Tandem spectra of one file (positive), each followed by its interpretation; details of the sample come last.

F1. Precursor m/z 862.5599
(67.055, 185) [C5H7+]
(69.071, 148) [C5H9+]
(71.047, 86)
(79.055, 107) [C6H7+]
(81.071, 185) [C6H9+]
(83.086, 101) [C6H11+]
(91.055, 134) [C7H7+]
(93.070, 141) [C7H9+]
(95.086, 193) [C7H11+]
(105.070, 79) [C8H9+]
(109.102, 82) [C8H13+]
(121.101, 119) [C9H13+]
(131.086, 96) [C10H11+]
(184.073, 222)
(339.290, 85) [C21H39O3+]
(585.521, 103)
(677.551, 1000)
(862.557, 532) [precursor]
-> PS 42:7, C48H80NO10P, [M+H]+; phosphatidylserine by its class-specific fragments. Only the total of carbons and double bonds is known. Observed at 17.0 min.

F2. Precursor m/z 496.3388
(72.081, 53) [C4H10N+]
(86.097, 101) [C5H12N+]
(89.060, 95)
(104.107, 240) [C5H14NO+]
(133.086, 60)
(184.073, 1000)
(250.254, 80) [C17H32N+]
(283.177, 64)
(408.418, 100)
(478.463, 102)
(496.341, 848) [precursor]
-> Lipid: LPC 16:0 (C24H50NO7P, [M+H]+). Observed at 17.1 min.

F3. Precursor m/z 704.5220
(57.071, 106) [C4H9+]
(67.055, 117) [C5H7+]
(69.071, 64) [C5H9+]
(71.086, 83) [C5H11+]
(81.071, 174) [C6H9+]
(83.086, 78) [C6H11+]
(85.102, 64) [C6H13+]
(95.086, 180) [C7H11+]
(97.102, 50) [C7H13+]
(109.102, 94) [C8H13+]
(121.101, 43) [C9H13+]
(123.117, 51) [C9H15+]
(169.026, 61) [C4H10O5P+]
(184.073, 96)
(575.504, 1000) [C37H67O4+]
-> Composition C38H75NO8P+; not identified further. Likely class: Glycerophospholipids. Confidence 1.00. Observed at 17.1 min.

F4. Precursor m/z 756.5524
(86.097, 135) [C5H12N+]
(125.000, 59) [C2H6O4P+]
(184.073, 1000)
(756.554, 339) [precursor]
-> phosphatidylcholine; PC 34:3; C42H78NO8P; [M+H]+. Observed at 17.2 min.

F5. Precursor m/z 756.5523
(86.097, 128) [C5H12N+]
(184.073, 1000)
(185.077, 99)
(186.079, 50)
(601.511, 43)
-> PC 34:3, C42H78NO8P, [M+H]+; phosphatidylcholine by its class-specific fragments. Only the total of carbons and double bonds is known. Observed at 17.2 min.

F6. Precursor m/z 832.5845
(86.097, 154) [C5H12N+]
(125.000, 75) [C2H6O4P+]
(184.073, 1000)
(832.585, 410) [precursor]
-> PC 40:7, C48H82NO8P, [M+H]+; phosphatidylcholine by its class-specific fragments. Sum composition; the individual chains are not resolved. Observed at 17.3 min.

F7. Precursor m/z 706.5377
(86.097, 108) [C5H12N+]
(125.000, 49) [C2H6O4P+]
(184.073, 1000)
(706.538, 411) [precursor]
-> Lipid: PC 30:0 (C38H76NO8P, [M+H]+). Observed at 17.3 min.

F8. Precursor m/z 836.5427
(67.055, 142) [C5H7+]
(69.071, 51) [C5H9+]
(71.086, 132) [C5H11+]
(79.055, 111) [C6H7+]
(81.071, 149) [C6H9+]
(85.102, 97) [C6H13+]
(91.055, 152) [C7H7+]
(93.070, 120) [C7H9+]
(95.086, 162) [C7H11+]
(97.102, 49) [C7H13+]
(105.070, 90) [C8H9+]
(109.102, 74) [C8H13+]
(117.070, 73) [C9H9+]
(119.086, 74) [C9H11+]
(131.086, 81) [C10H11+]
(184.073, 49)
(651.535, 1000)
(836.543, 371) [precursor]
-> [M+H]+ of PS 40:6, C46H78NO10P (rule-based lipid annotation). Observed at 17.3 min.

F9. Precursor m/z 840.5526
(67.055, 284) [C5H7+]
(69.071, 74) [C5H9+]
(79.055, 280) [C6H7+]
(81.070, 251) [C6H9+]
(91.055, 426) [C7H7+]
(93.070, 277) [C7H9+]
(95.086, 189) [C7H11+]
(105.070, 266) [C8H9+]
(107.086, 117) [C8H11+]
(117.070, 150) [C9H9+]
(119.086, 230) [C9H11+]
(121.101, 87) [C9H13+]
(131.086, 177) [C10H11+]
(133.101, 133) [C10H13+]
(145.101, 90) [C11H13+]
(655.549, 76) [C46H71O2+]
(699.535, 805)
(840.554, 1000) [precursor]
-> Level 3: PE 44:10 | C49H78NO8P | [M+H]+. Observed at 17.3 min.

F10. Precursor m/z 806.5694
(86.097, 154) [C5H12N+]
(125.000, 69) [C2H6O4P+]
(184.073, 1000)
(806.570, 354) [precursor]
-> [M+H]+ of PC 38:6, C46H80NO8P (rule-based lipid annotation). Sum composition; the individual chains are not resolved. Observed at 17.3 min.

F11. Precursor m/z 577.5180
(55.055, 51) [C4H7+]
(57.071, 148) [C4H9+]
(67.055, 87) [C5H7+]
(69.071, 120) [C5H9+]
(71.086, 108) [C5H11+]
(81.070, 130) [C6H9+]
(83.086, 114) [C6H11+]
(85.102, 74) [C6H13+]
(93.070, 30) [C7H9+]
(95.086, 171) [C7H11+]
(97.102, 71) [C7H13+]
(107.086, 21) [C8H11+]
(109.101, 82) [C8H13+]
(111.117, 21) [C8H15+]
(121.101, 48) [C9H13+]
(123.117, 28) [C9H15+]
(135.117, 37) [C10H15+]
(577.519, 1000) [precursor]
-> Composition C37H69O4+; not identified further. Likely class: Glycerolipids. Confidence 1.00. Observed at 17.3 min.

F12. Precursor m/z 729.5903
(86.097, 127) [C5H12N+]
(125.000, 53) [C2H6O4P+]
(184.073, 1000)
(729.590, 294) [precursor]
-> sphingomyelin; SM 36:2;O2; C41H81N2O6P; [M+H]+. Sum composition; the individual chains are not resolved. Observed at 17.4 min.

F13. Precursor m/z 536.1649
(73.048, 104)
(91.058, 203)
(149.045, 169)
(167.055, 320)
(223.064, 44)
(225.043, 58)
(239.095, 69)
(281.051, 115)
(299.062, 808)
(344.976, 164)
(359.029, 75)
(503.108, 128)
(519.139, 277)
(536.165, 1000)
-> Unassigned. Observed at 17.4 min.

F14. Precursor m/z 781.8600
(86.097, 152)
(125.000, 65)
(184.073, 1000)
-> No annotation. Observed at 17.4 min.

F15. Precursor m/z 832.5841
(86.097, 155) [C5H12N+]
(125.000, 71) [C2H6O4P+]
(184.073, 1000)
(832.585, 343) [precursor]
-> phosphatidylcholine; PC 40:7; C48H82NO8P; [M+H]+. Only the total of carbons and double bonds is known. Observed at 17.4 min.

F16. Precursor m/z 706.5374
(86.097, 114) [C5H12N+]
(125.000, 49) [C2H6O4P+]
(184.073, 1000)
(706.538, 374) [precursor]
-> PC 30:0, C38H76NO8P, [M+H]+; phosphatidylcholine by its class-specific fragments. Only the total of carbons and double bonds is known. Observed at 17.4 min.

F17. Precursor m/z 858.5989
(86.097, 162) [C5H12N+]
(125.000, 72) [C2H6O4P+]
(184.073, 1000)
(858.602, 395) [precursor]
-> [M+H]+ of PC 42:8, C50H84NO8P (rule-based lipid annotation). Only the total of carbons and double bonds is known. Observed at 17.5 min.

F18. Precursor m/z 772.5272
(67.055, 316) [C5H7+]
(79.055, 313) [C6H7+]
(81.071, 266) [C6H9+]
(91.055, 346) [C7H7+]
(93.070, 286) [C7H9+]
(95.086, 203) [C7H11+]
(105.070, 220) [C8H9+]
(107.086, 129) [C8H11+]
(117.070, 135) [C9H9+]
(119.086, 152) [C9H11+]
(121.102, 120) [C9H13+]
(131.086, 167) [C10H11+]
(383.258, 290)
(385.274, 211)
(388.262, 275) [C20H39NO4P+]
(390.276, 343)
(631.510, 208)
(772.528, 1000) [precursor]
-> Composition C45H75NO7P+; not identified further. Likely class: Glycerophospholipids. Confidence 0.99. Observed at 17.5 min.

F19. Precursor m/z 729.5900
(86.097, 124) [C5H12N+]
(125.000, 54) [C2H6O4P+]
(184.073, 1000)
(729.590, 301) [precursor]
-> sphingomyelin; SM 36:2;O2; C41H81N2O6P; [M+H]+. Observed at 17.6 min.

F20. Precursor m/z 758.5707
(86.097, 128) [C5H12N+]
(125.000, 55) [C2H6O4P+]
(184.073, 1000)
(758.570, 382) [precursor]
-> Level 3: PC 34:2 | C42H80NO8P | [M+H]+. Only the total of carbons and double bonds is known. Observed at 17.6 min.

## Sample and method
Source: Mus musculus
MS platform: Q Exactive
Study design: LC-MS/MS data from mouse whole brain lipid extracts and lipid standard mixes were acquired to support FDR-controlled metabolite annotation for imaging mass spectrometry. The runs differ mainly in collision energy and sample type (brain extract vs standard mix).
Sample metadata: extract: chloroform lipid extract, 3x diluted; material: whole brain; method: reverse phase LC, Q Exactive, positive mode; genotype: wild type
Project: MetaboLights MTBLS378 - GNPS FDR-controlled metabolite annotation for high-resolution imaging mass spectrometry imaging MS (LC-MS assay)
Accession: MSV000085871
